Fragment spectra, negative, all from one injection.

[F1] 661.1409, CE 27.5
59.014 0.08 C2H3O2-
107.014 0.06
121.030 0.33 C7H5O2-
123.009 0.11
124.017 0.13 C6H4O3-•
125.025 0.46 C6H5O3-
168.006 0.13 C7H4O5-•
169.014 0.60 C7H5O5-
209.046 0.27 C10H9O5-
275.021 0.08 C13H7O7-
300.999 0.42
313.057 0.10 C13H13O9-
509.130 0.07 C23H25O13-
661.142 1.00 C30H29O17- precursor
Result: Likely formula C30H30O17 ([M-H]-, ion C30H29O17-).

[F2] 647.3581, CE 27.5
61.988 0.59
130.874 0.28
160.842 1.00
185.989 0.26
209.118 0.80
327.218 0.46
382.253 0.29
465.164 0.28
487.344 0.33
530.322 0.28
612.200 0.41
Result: Not annotated.

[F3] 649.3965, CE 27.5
487.343 1.00 C30H47O5-
488.347 0.06
Result: Likely formula C36H58O10 ([M-H]-, ion C36H57O10-).
Chance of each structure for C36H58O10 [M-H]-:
- Pedunculoside, CC1CCC2(C(=O)OC3OC(CO)C(O)C(O)C3O)CCC3(C)C(=CCC4C5(C)CCC(O)C(C)(CO)C5CCC43C)C2C1(C)O 13%
- Rosamultin, CC1CCC2(C(=O)OC3OC(CO)C(O)C(O)C3O)CCC3(C)C(=CCC4C5(C)CC(O)C(O)C(C)(C)C5CCC43C)C2C1(C)O 6%
- not listed 81%

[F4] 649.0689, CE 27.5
229.015 0.12
247.025 0.12 C12H7O6-
257.010 0.14
273.004 0.13
274.011 0.09
275.020 0.48 C13H7O7-
298.984 0.23
299.991 0.34
300.999 1.00
425.016 0.11
479.047 0.24 C20H15O14-
480.055 0.17 C20H16O14-•
481.063 0.27 C20H17O14-
605.079 0.44 C26H21O17-
Result: Likely formula C27H22O19 ([M-H]-, ion C27H21O19-). Likely class: Tannins.

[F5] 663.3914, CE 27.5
132.022 0.16
133.030 0.07 C8H5O2-
134.037 0.05
160.017 0.73
175.040 0.87 C10H7O3-
176.044 0.02
193.050 0.05 C10H9O4-
663.391 1.00 C40H55O8- precursor
Result: Likely formula C40H56O8 ([M-H]-, ion C40H55O8-).
Chance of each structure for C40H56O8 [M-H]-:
- 3-O-trans-Feruloyleuscaphic acid, COc1cc(C=CC(=O)OC2C(O)CC3(C)C(CCC4(C)C3CC=C3C5C(C(=O)O)(CCC(C)C5(C)O)CCC34C)C2(C)C)ccc1O 8%
- COc1cc(C=CC(=O)OCC2(C)C(O)CCC3(C)C2CCC2(C)C3CC=C3C4C(C(=O)O)(CCC(C)C4(C)O)CCC32C)ccc1O 4%
- not listed 88%

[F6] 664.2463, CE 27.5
87.009 1.00 C3H3O3-
123.009 0.03
125.024 0.03
140.109 0.02
142.087 0.02
151.004 0.03
168.103 0.03
169.014 0.05 C7H5O5-
230.103 0.59 C10H16NO5-
433.135 0.34 C18H25O12-
Result: Formula only (level 4): ion C28H42NO17-; adduct uncertain.

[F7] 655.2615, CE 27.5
59.014 1.00 C2H3O2-
71.014 0.30 C3H3O2-
85.030 0.04 C4H5O2-
89.025 0.48 C3H5O3-
101.024 0.03
113.025 0.05 C5H5O3-
131.035 0.08 C5H7O4-
149.046 0.09 C5H9O5-
Result: The ion is C31H43O15-.

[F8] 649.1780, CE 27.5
59.014 0.32 C2H3O2-
71.014 0.12 C3H3O2-
73.030 0.06 C3H5O2-
101.024 0.07 C4H5O3-
107.014 0.09
113.025 0.08 C5H5O3-
123.009 0.10
124.017 0.11 C6H4O3-•
125.025 0.67 C6H5O3-
151.004 0.06
169.014 0.82 C7H5O5-
211.025 0.08 C9H7O6-
589.337 0.08
649.178 1.00 C30H33O16- precursor
Result: Likely formula C30H34O16 ([M-H]-, ion C30H33O16-).

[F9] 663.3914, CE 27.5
61.988 0.03
132.022 0.11
133.030 0.07 C8H5O2-
134.038 0.05
160.017 0.61
175.040 0.77 C10H7O3-
176.044 0.03
177.020 0.02
193.051 0.05 C10H9O4-
408.757 0.02
455.316 0.02
663.391 1.00 C40H55O8- precursor
Result: Likely formula C40H56O8 ([M-H]-, ion C40H55O8-).
Chance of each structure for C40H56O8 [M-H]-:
- 3-O-trans-Feruloyleuscaphic acid, COc1cc(C=CC(=O)OC2C(O)CC3(C)C(CCC4(C)C3CC=C3C5C(C(=O)O)(CCC(C)C5(C)O)CCC34C)C2(C)C)ccc1O 8%
- COc1cc(C=CC(=O)OCC2(C)C(O)CCC3(C)C2CCC2(C)C3CC=C3C4C(C(=O)O)(CCC(C)C4(C)O)CCC32C)ccc1O 4%
- not listed 88%

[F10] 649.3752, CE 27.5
117.035 0.26 C8H5O-
119.050 0.04
145.030 1.00 C9H5O2-
146.033 0.02
649.375 0.55 C39H53O8- precursor
Result: Likely formula C39H54O8 ([M-H]-, ion C39H53O8-).

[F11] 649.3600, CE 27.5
59.014 1.00 C2H3O2-
71.014 0.20 C3H3O2-
73.030 0.06 C3H5O2-
85.030 0.16 C4H5O2-
89.025 0.05 C3H5O3-
101.025 0.10 C4H5O3-
113.025 0.18 C5H5O3-
427.286 0.08 C27H39O4-
445.297 0.07 C27H41O5-
571.329 0.12 C33H47O8-
589.338 0.69 C33H49O9-
590.341 0.07
607.349 0.22 C33H51O10-
649.367 0.08 C35H53O11- precursor
Result: The ion is C35H53O11-. Likely class: Steroids and steroid derivatives.

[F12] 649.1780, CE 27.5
59.014 0.16 C2H3O2-
71.014 0.04
73.030 0.03
96.960 0.09
101.024 0.02
107.014 0.10
113.025 0.03
124.017 0.02
125.025 0.58 C6H5O3-
169.014 1.00 C7H5O5-
479.155 0.03
497.166 0.04
589.338 0.05
649.178 0.10 C30H33O16- precursor
Result: Likely formula C30H34O16 ([M-H]-, ion C30H33O16-).

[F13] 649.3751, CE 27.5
69.911 0.02
133.030 0.28 C8H5O2-
135.045 0.09 C8H7O2-
161.025 1.00 C9H5O3-
162.028 0.03
179.035 0.05 C9H7O4-
649.375 0.95 C39H53O8- precursor
Result: Likely formula C39H54O8 ([M-H]-, ion C39H53O8-).
Chance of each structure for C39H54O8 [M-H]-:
- 3-trans-Caffeoyltormentic acid, CC1CCC2(C(=O)O)CCC3(C)C(=CCC4C5(C)CC(O)C(OC(=O)C=Cc6ccc(O)c(O)c6)C(C)(C)C5CCC43C)C2C1(C)O 11%
- CC1CCC2(C(=O)O)CCC3(C)C(=CCC4C5(C)CCC(O)C(C)(COC(=O)C=Cc6ccc(O)c(O)c6)C5CCC43C)C2C1(C)O (in silico) 6%
- not listed 83%

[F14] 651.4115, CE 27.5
59.014 0.23 C2H3O2-
61.988 0.04
71.014 0.18 C3H3O2-
89.025 0.25 C3H5O3-
101.024 0.06 C4H5O3-
113.025 0.05 C5H5O3-
119.035 0.05 C4H7O4-
143.035 0.03
161.046 0.03
179.056 0.13 C6H11O6-
471.348 1.00 C30H47O4-
472.353 0.10
Result: The ion is C36H59O10-.

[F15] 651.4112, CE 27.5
59.014 0.19 C2H3O2-
61.988 0.02
69.100 0.06
71.014 0.14 C3H3O2-
89.025 0.19 C3H5O3-
101.025 0.06 C4H5O3-
113.024 0.05 C5H5O3-
119.035 0.04 C4H7O4-
161.046 0.02
179.056 0.10 C6H11O6-
471.348 1.00 C30H47O4-
472.351 0.10
Result: The ion is C36H59O10-.

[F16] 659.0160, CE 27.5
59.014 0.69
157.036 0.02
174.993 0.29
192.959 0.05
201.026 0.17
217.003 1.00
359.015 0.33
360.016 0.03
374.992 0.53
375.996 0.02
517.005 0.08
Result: No annotation.

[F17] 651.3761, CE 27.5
59.014 1.00 C2H3O2-
71.014 0.37 C3H3O2-
73.030 0.27 C3H5O2-
85.030 0.14 C4H5O2-
89.024 0.13 C3H5O3-
101.025 0.22 C4H5O3-
113.025 0.25 C5H5O3-
285.186 0.07 C19H25O2-
303.197 0.15 C19H27O3-
489.322 0.14 C29H45O6-
591.354 0.97 C33H51O9-
592.358 0.09
609.365 0.19 C33H53O10-
651.382 0.22 C35H55O11- precursor
Result: The ion is C35H55O11-.

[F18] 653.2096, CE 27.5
59.014 0.05
71.014 0.04 C3H3O2-
101.024 0.03 C4H5O3-
107.014 0.08
123.009 0.10
124.017 0.10 C6H4O3-•
125.025 0.30 C6H5O3-
145.015 0.03
151.004 0.05
168.007 0.04 C7H4O5-•
169.014 0.34 C7H5O5-
483.188 0.04 C23H31O11-
501.198 0.09 C23H33O12-
653.209 1.00 C30H37O16- precursor
Result: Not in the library, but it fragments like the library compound (CCCCC(OC1OC(COC(=O)c2cc(O)c(O)c(O)c2)C(OC(=O)c2cc(O)c(O)c(O)c2)C(O)C1O)C(C)CC(=O)O) offset by +14.0157 = +CH2. 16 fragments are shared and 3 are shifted. So [M-H]- of C30H38O16. Treat the relationship as a lead only.

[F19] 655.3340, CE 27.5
59.014 0.03
71.014 0.02
83.050 0.04 C5H7O-
163.113 0.04
165.129 0.02
209.118 1.00 C12H17O3-
210.122 0.03
227.129 0.06 C12H19O4-
253.093 0.05 C9H17O8-
637.323 0.04 C33H49O12-
Result: Likely formula C33H52O13 ([M-H]-, ion C33H51O13-).

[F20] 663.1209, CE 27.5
59.014 0.08 C2H3O2-
71.014 0.11 C3H3O2-
72.993 0.04
83.014 0.08 C4H3O2-
99.009 0.22 C4H3O3-
101.025 0.04
115.004 0.31 C4H3O4-
117.020 0.11 C4H5O4-
133.014 1.00 C4H5O5-
135.045 0.32 C8H7O2-
145.014 0.94 C5H5O5-
179.035 0.33 C9H7O4-
187.025 0.07 C7H7O6-
205.036 0.75 C7H9O7-
Result: Ion C29H27O18-; neutral C29H28O18, RDBE 16; structure open.

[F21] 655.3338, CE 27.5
59.014 0.03
71.014 0.03
83.050 0.02
163.113 0.03
207.103 0.04 C12H15O3-
209.118 1.00 C12H17O3-
210.122 0.03
211.134 0.10 C12H19O3-
225.113 0.08 C12H17O4-
227.129 0.06 C12H19O4-
235.082 0.03
253.093 0.05 C9H17O8-
637.322 0.04
655.336 0.03 C33H51O13- precursor
Result: Likely formula C33H52O13 ([M-H]-, ion C33H51O13-).

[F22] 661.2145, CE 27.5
59.014 0.14 C2H3O2-
123.009 0.36
124.017 0.14 C6H4O3-•
125.025 0.14 C6H5O3-
162.033 0.19 C9H6O3-•
166.999 0.16
169.014 0.22 C7H5O5-
317.067 0.09 C16H13O7-
318.074 0.09 C16H14O7-•
332.090 0.51 C17H16O7-•
333.098 0.15 C17H17O7-
387.109 0.14 C20H19O8-
493.152 0.36 C27H25O9-
661.215 1.00 C32H37O15- precursor
Result: Likely formula C32H38O15 ([M-H]-, ion C32H37O15-).

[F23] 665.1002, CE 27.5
123.009 0.03
125.025 0.11 C6H5O3-
169.014 0.09 C7H5O5-
185.024 0.04
201.019 0.04
203.035 0.10 C11H7O4-
229.014 0.12
231.030 0.06 C12H7O5-
249.041 0.10 C12H9O6-
257.009 0.11
258.017 0.05
275.020 0.70 C13H7O7-
300.999 1.00
633.074 0.34 C27H21O18-
Result: Likely formula C28H26O19 ([M-H]-, ion C28H25O19-). Likely class: Tannins.

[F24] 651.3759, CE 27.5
59.014 1.00 C2H3O2-
71.014 0.35 C3H3O2-
73.030 0.26 C3H5O2-
85.030 0.13 C4H5O2-
89.025 0.13 C3H5O3-
101.025 0.20 C4H5O3-
113.025 0.24 C5H5O3-
221.118 0.07 C13H17O3-
285.186 0.07 C19H25O2-
303.197 0.16 C19H27O3-
591.354 0.96 C33H51O9-
592.357 0.09
609.365 0.19 C33H53O10-
651.380 0.18 C35H55O11- precursor
Result: The ion is C35H55O11-.

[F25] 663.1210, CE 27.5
97.030 0.03
107.014 0.07
123.009 0.05
124.017 0.05
125.025 0.71 C6H5O3-
151.004 0.02
168.007 0.03
169.014 1.00 C7H5O5-
221.046 0.08 C11H9O5-
295.047 0.02
313.057 0.07 C13H13O9-
465.067 0.11 C20H17O13-
493.100 0.05 C22H21O13-
663.121 0.28 C29H27O18- precursor
Result: Likely formula C29H28O18 ([M-H]-, ion C29H27O18-). Likely class: Tannins.

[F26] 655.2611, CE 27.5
59.014 1.00 C2H3O2-
71.014 0.46 C3H3O2-
85.030 0.08 C4H5O2-
89.025 0.69 C3H5O3-
95.014 0.03
101.025 0.21 C4H5O3-
113.025 0.19 C5H5O3-
114.934 0.06
119.035 0.25 C4H7O4-
125.024 0.03
143.035 0.06 C6H7O4-
149.045 0.04
161.046 0.07 C6H9O5-
179.056 0.15 C6H11O6-
Result: The ion is C31H43O15-.

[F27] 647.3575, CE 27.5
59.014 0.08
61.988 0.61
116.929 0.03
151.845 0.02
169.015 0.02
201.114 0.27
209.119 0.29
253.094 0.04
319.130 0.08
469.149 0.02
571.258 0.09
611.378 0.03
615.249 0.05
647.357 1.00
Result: Unassigned.

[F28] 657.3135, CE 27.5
59.014 0.08 C2H3O2-
71.014 0.05 C3H3O2-
109.066 0.06 C7H9O-
125.024 0.05 C6H5O3-
163.113 0.07 C11H15O-
169.124 0.25 C10H17O2-
183.139 0.05 C11H19O2-
207.103 0.12 C12H15O3-
209.118 1.00 C12H17O3-
211.134 0.94 C12H19O3-
225.114 0.07 C12H17O4-
227.129 0.19 C12H19O4-
253.093 0.12 C9H17O8-
657.314 0.39 C32H49O14- precursor
Result: The ion is C32H49O14-.

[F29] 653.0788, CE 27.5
63.024 0.15 C5H3-
83.014 0.13 C4H3O2-
107.014 0.22
125.025 0.28 C6H5O3-
151.004 0.66
178.999 1.00
243.030 0.20 C13H7O5-
259.025 0.12 C13H7O6-
260.032 0.12 C13H8O6-•
329.029 0.11 C16H9O8-
447.035 0.14
465.047 0.53 C23H13O11-
509.038 0.21 C24H13O13-
555.058 0.11 C29H15O12-
Result: Best ion formula, uncertain: C30H21O17-.

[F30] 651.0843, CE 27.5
123.009 0.04
125.025 0.10 C6H5O3-
169.014 0.12 C7H5O5-
201.020 0.05
203.035 0.10 C11H7O4-
229.014 0.14
231.030 0.06 C12H7O5-
249.041 0.11 C12H9O6-
257.010 0.11
258.016 0.04
275.020 0.71 C13H7O7-
300.999 1.00
302.003 0.05
633.074 0.33 C27H21O18-
Result: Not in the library, but it fragments like Corilagin (O=C(OC1OC2COC(=O)c3cc(O)c(O)c(O)c3-c3c(cc(O)c(O)c3O)C(=O)OC(C2O)C1O)c1cc(O)c(O)c(O)c1) offset by +18.0106 = +H2O. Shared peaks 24, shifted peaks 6. Ion formula C27H23O19-. Probably water added: a hydrated form, or a less dehydrated ion of the same compound; the site is not known. The formula is firmer than the structure.

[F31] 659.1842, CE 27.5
60.993 0.14 CHO3-
88.988 0.65 C2HO4-
99.926 0.06
116.929 0.45
123.009 0.10
124.017 0.07
125.025 0.14 C6H5O3-
151.004 0.07
166.063 0.09
168.007 0.06
169.014 0.20 C7H5O5-
181.088 0.04 C10H13O3-
569.188 1.00 C26H33O14-
570.192 0.07
Result: The ion is C28H35O18-.

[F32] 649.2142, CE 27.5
59.014 0.04 C2H3O2-
71.014 0.04 C3H3O2-
107.014 0.09
123.009 0.11
124.017 0.11 C6H4O3-•
125.025 0.52 C6H5O3-
139.004 0.03
151.004 0.07
168.007 0.07 C7H4O5-•
169.014 0.65 C7H5O5-
177.041 0.03 C6H9O6-
371.099 0.05 C16H19O10-
497.204 0.08 C24H33O11-
649.214 1.00 C31H37O15- precursor
Result: Best ion formula, uncertain: C31H37O15-.

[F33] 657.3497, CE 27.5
59.014 0.49 C2H3O2-
71.014 0.24 C3H3O2-
83.051 0.03 C5H7O-
85.030 0.08 C4H5O2-
89.025 0.20 C3H5O3-
101.025 0.13 C4H5O3-
113.025 0.08 C5H5O3-
119.035 0.07 C4H7O4-
229.123 0.03 C15H17O2-
317.176 0.04 C19H25O4-
477.287 0.05 C27H41O7-
495.297 0.03 C27H43O8-
639.339 0.11 C33H51O12-
657.350 1.00 C33H53O13- precursor
Result: Likely formula C33H54O13 ([M-H]-, ion C33H53O13-). Likely class: Steroids and steroid derivatives.

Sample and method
Source given for the study: Stachyurus yunnanensis
MS platform: Q Exactive
Study: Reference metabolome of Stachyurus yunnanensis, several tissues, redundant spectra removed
